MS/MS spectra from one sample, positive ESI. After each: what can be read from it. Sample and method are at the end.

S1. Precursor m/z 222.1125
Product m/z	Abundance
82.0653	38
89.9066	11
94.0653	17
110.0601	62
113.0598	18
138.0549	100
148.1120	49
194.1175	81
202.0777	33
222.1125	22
C12H16NO3+; most likely C12H15NO3 as [M+H]+. No structure assigned. Retention 0.2 min. CE 25.
Chance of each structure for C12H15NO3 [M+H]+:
  CCC(C)C1C(=O)OCc2ccc(C=O)n21 24%
  Cc1ccc(C=O)n1C1C(=O)OC(C)C1C (in silico) 3%
  other 73%
Assigned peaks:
  82.0653 C5H8N+
  94.0653 C6H8N+
  110.0601 C6H8NO+
  113.0598 C6H9O2+
  138.0549 C7H8NO2+
  148.1120 C10H14N+
  194.1175 C11H16NO2+
  222.1125 C12H16NO3+ (precursor)

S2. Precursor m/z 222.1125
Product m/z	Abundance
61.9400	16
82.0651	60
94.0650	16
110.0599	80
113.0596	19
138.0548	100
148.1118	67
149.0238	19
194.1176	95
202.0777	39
C12H16NO3+; most likely C12H15NO3 as [M+H]+. No structure assigned. Retention 0.7 min. CE 25.
Chance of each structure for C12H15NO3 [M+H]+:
  CCC(C)C1C(=O)OCc2ccc(C=O)n21 24%
  Cc1ccc(C=O)n1C1C(=O)OC(C)C1C (in silico) 3%
  other 73%
Assigned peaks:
  82.0651 C5H8N+
  94.0650 C6H8N+
  110.0599 C6H8NO+
  113.0596 C6H9O2+
  138.0548 C7H8NO2+
  148.1118 C10H14N+
  149.0238 C8H5O3+
  194.1176 C11H16NO2+

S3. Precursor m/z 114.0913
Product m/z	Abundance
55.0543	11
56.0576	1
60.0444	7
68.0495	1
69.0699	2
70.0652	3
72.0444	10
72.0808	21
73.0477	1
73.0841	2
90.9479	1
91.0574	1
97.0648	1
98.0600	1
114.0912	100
Composition C6H12NO+; not identified further. Retention 1.7 min. CE 25.
Assigned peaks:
  55.0543 C4H7+
  60.0444 C2H6NO+
  69.0699 C5H9+
  70.0652 C4H8N+
  72.0444 C3H6NO+
  72.0808 C4H10N+
  98.0600 C5H8NO+
  114.0912 C6H12NO+ (precursor)

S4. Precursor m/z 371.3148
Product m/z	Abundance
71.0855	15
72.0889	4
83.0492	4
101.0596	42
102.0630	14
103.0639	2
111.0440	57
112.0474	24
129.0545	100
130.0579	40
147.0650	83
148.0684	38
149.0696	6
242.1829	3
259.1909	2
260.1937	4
[M+H]+ of C22H42O4. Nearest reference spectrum Di(2-ethylhexyl) adipate, CCCCC(CC)COC(=O)CCCCC(=O)OCC(CC)CCCC; the fit is partial, so an isomer is as likely. Compound class: Lipids and lipid-like molecules > Fatty Acyls. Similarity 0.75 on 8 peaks. Retention 1.1 min. CE 25.
Assigned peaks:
  71.0855 C5H11+
  83.0492 C5H7O+
  101.0596 C5H9O2+
  111.0440 C6H7O2+
  129.0545 C6H9O3+
  147.0650 C6H11O4+
  259.1909 C14H27O4+

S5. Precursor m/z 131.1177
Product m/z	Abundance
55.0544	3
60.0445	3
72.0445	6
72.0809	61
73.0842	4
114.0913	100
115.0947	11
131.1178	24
Neutral formula C6H14N2O ([M+H]+); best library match N-acetylputrescine, SMILES CC(=O)NCCCCN. No standard was run, so an isomer is possible. Belongs to Organic acids and derivatives > Carboximidic acids and derivatives. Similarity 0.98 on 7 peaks. Retention 1.7 min. CE 25.
Assigned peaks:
  55.0544 C4H7+
  60.0445 C2H6NO+
  72.0445 C3H6NO+
  72.0809 C4H10N+
  114.0913 C6H12NO+
  131.1178 C6H15N2O+ (precursor)

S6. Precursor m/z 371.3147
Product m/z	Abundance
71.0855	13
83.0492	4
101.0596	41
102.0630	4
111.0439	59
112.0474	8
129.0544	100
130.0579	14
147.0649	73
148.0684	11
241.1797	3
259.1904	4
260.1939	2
[M+H]+, C22H42O4, CCCCC(CC)COC(=O)CCCCC(=O)OCC(CC)CCCC, Di(2-ethylhexyl) adipate [level 2] Regioisomers cannot be ruled out by MS2. Belongs to Lipids and lipid-like molecules / Fatty Acyls. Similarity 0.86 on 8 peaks. Retention 1.7 min. CE 25.
Assigned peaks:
  71.0855 C5H11+
  83.0492 C5H7O+
  101.0596 C5H9O2+
  111.0439 C6H7O2+
  129.0544 C6H9O3+
  147.0649 C6H11O4+
  241.1797 C14H25O3+
  259.1904 C14H27O4+

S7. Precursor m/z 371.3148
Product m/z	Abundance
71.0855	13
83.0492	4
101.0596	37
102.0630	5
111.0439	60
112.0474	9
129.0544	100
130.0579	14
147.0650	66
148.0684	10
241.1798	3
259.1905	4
Putatively Di(2-ethylhexyl) adipate (C22H42O4, [M+H]+): CCCCC(CC)COC(=O)CCCCC(=O)OCC(CC)CCCC Isomers are not excluded. Belongs to Lipids and lipid-like molecules > Fatty Acyls. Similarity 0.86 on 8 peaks. Retention 1.3 min. CE 25.
Assigned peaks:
  71.0855 C5H11+
  83.0492 C5H7O+
  101.0596 C5H9O2+
  111.0439 C6H7O2+
  129.0544 C6H9O3+
  147.0650 C6H11O4+
  241.1798 C14H25O3+
  259.1905 C14H27O4+

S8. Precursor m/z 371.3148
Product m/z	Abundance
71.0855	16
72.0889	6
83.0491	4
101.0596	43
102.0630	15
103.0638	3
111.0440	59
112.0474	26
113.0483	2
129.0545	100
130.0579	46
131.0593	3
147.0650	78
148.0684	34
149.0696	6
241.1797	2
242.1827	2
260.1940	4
C22H42O4, [M+H]+: Di(2-ethylhexyl) adipate or an isomer (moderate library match). CCCCC(CC)COC(=O)CCCCC(=O)OCC(CC)CCCC. Class: Lipids and lipid-like molecules / Fatty Acyls. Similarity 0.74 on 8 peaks. Retention 0.9 min. CE 25.
Assigned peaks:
  71.0855 C5H11+
  83.0491 C5H7O+
  101.0596 C5H9O2+
  111.0440 C6H7O2+
  129.0545 C6H9O3+
  147.0650 C6H11O4+
  241.1797 C14H25O3+

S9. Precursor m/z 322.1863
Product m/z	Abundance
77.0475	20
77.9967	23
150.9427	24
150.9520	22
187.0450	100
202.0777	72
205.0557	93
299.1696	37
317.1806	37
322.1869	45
Unassigned. Retention 1.4 min. CE 25.

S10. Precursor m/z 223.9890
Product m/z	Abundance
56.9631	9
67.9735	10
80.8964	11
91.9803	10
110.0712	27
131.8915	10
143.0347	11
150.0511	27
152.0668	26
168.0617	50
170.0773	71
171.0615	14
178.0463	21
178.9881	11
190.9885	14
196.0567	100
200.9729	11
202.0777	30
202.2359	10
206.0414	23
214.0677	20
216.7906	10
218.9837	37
Unknown. Retention 1.4 min. CE 25.

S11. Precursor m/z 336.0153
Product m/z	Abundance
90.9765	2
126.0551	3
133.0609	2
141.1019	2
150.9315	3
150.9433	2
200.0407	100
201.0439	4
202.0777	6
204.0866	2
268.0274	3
Not annotated. Retention 1.6 min. CE 25.

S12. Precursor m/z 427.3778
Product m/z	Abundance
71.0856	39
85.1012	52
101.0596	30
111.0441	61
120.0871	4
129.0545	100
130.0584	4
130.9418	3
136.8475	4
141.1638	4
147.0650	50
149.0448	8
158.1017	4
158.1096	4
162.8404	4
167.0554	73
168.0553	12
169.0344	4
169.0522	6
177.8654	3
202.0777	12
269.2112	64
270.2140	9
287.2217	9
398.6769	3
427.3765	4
C26H51O4+; most likely C26H50O4 as [M+H]+. No structure assigned. Class: Fatty Acyls. Retention 0.5 min. CE 25.
Chance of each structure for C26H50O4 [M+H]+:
  bis(8-methylnonyl) hexanedioate, CC(C)CCCCCCCOC(=O)CCCCC(=O)OCCCCCCCC(C)C 21%
  didecyl hexanedioate, CCCCCCCCCCOC(=O)CCCCC(=O)OCCCCCCCCCC 5%
  CC(C)CCCC(C)CCOC(=O)CCCCC(=O)OCCC(C)CCCC(C)C (in silico) 4%
  bis(5-methyl-2-propan-2-ylhexyl) hexanedioate, CC(C)CCC(COC(=O)CCCCC(=O)OCC(CCC(C)C)C(C)C)C(C)C 4%
  bis(2-ethyloctyl) hexanedioate, CCCCCCC(CC)COC(=O)CCCCC(=O)OCC(CC)CCCCCC 4%
  other 62%
Assigned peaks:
  71.0856 C5H11+
  85.1012 C6H13+
  101.0596 C5H9O2+
  111.0441 C6H7O2+
  129.0545 C6H9O3+
  147.0650 C6H11O4+
  269.2112 C16H29O3+
  287.2217 C16H31O4+
  427.3765 C26H51O4+ (precursor)

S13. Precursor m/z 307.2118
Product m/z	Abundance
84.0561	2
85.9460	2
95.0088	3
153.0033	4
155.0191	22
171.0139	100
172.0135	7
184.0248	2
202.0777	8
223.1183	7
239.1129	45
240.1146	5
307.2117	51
Unknown. Retention 1.0 min. CE 25.

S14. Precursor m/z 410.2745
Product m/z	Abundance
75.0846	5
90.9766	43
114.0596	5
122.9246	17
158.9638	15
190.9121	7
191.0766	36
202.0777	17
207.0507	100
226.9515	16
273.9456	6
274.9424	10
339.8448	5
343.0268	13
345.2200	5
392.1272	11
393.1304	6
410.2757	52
Unassigned. Retention 1.5 min. CE 25.

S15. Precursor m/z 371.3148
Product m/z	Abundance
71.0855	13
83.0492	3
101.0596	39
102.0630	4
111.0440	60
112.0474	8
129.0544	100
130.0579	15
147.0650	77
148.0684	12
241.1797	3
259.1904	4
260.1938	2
Putatively Di(2-ethylhexyl) adipate (C22H42O4, [M+H]+): C(CCC(=O)OCC(CC)CCCC)CC(=O)OCC(CC)CCCC. Compound class: Fatty Acyls. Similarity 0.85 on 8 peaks. Retention 0.9 min. CE 25.
Assigned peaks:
  71.0855 C5H11+
  83.0492 C5H7O+
  101.0596 C5H9O2+
  111.0440 C6H7O2+
  129.0544 C6H9O3+
  147.0650 C6H11O4+
  241.1797 C14H25O3+
  259.1904 C14H27O4+

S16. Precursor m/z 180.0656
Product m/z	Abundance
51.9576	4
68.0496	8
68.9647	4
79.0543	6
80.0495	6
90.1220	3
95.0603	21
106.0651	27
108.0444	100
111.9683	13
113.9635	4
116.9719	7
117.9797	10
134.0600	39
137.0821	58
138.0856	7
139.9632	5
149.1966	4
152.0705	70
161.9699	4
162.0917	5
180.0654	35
Composition C9H10NO3+; not identified further. Retention 0.9 min. CE 25.
Chance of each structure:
  2-[2-formyl-5-(hydroxymethyl)pyrrol-1-yl]propanoic acid, CC(C(=O)O)n1c(C=O)ccc1CO as [M+H-H2O]+ (in silico) 13%
  CC1C(=O)OCc2ccc(C=O)n21 as [M+H]+ 11%
  other 76%
Assigned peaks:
  68.0496 C4H6N+
  79.0543 C6H7+
  80.0495 C5H6N+
  106.0651 C7H8N+
  108.0444 C6H6NO+
  134.0600 C8H8NO+
  152.0705 C8H10NO2+
  180.0654 C9H10NO3+ (precursor)

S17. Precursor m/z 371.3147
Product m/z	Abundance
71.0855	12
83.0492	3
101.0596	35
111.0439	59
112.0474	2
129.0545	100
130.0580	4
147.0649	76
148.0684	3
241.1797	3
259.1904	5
[M+H]+, C22H42O4, CCCCC(CC)COC(=O)CCCCC(=O)OCC(CC)CCCC, Di(2-ethylhexyl) adipate [level 2] Regioisomers cannot be ruled out by MS2. Compound class: Fatty Acyls. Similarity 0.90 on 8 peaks. Retention 1.7 min. CE 25.
Assigned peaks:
  71.0855 C5H11+
  83.0492 C5H7O+
  101.0596 C5H9O2+
  111.0439 C6H7O2+
  129.0545 C6H9O3+
  147.0649 C6H11O4+
  241.1797 C14H25O3+
  259.1904 C14H27O4+

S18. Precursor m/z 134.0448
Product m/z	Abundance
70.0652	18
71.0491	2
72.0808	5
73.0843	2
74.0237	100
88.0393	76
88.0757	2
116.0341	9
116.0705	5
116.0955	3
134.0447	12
Neutral formula C4H7NO4 ([M+H]+); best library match Aspartic acid, SMILES C(=O)(O)C(N)CC(=O)O. Stereochemistry is not determined. Class: Carboxylic acids and derivatives. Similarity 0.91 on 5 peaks. Retention 1.8 min. CE 25.
Assigned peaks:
  74.0237 C2H4NO2+
  88.0393 C3H6NO2+
  116.0341 C4H6NO3+
  134.0447 C4H8NO4+ (precursor)

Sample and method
Source: Homo sapiens
MS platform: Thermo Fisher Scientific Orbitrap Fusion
Material: infant stool
Extract: methanol
Clinical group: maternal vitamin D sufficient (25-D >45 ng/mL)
Run details: vitamin d status: High; sample source: Infant Stool MS Ionization; chromatography: Reversed phase; Phenomenex Luna C18 (100 mm x 1 mm, 3-micron, 100 angstrom Pore)
Title: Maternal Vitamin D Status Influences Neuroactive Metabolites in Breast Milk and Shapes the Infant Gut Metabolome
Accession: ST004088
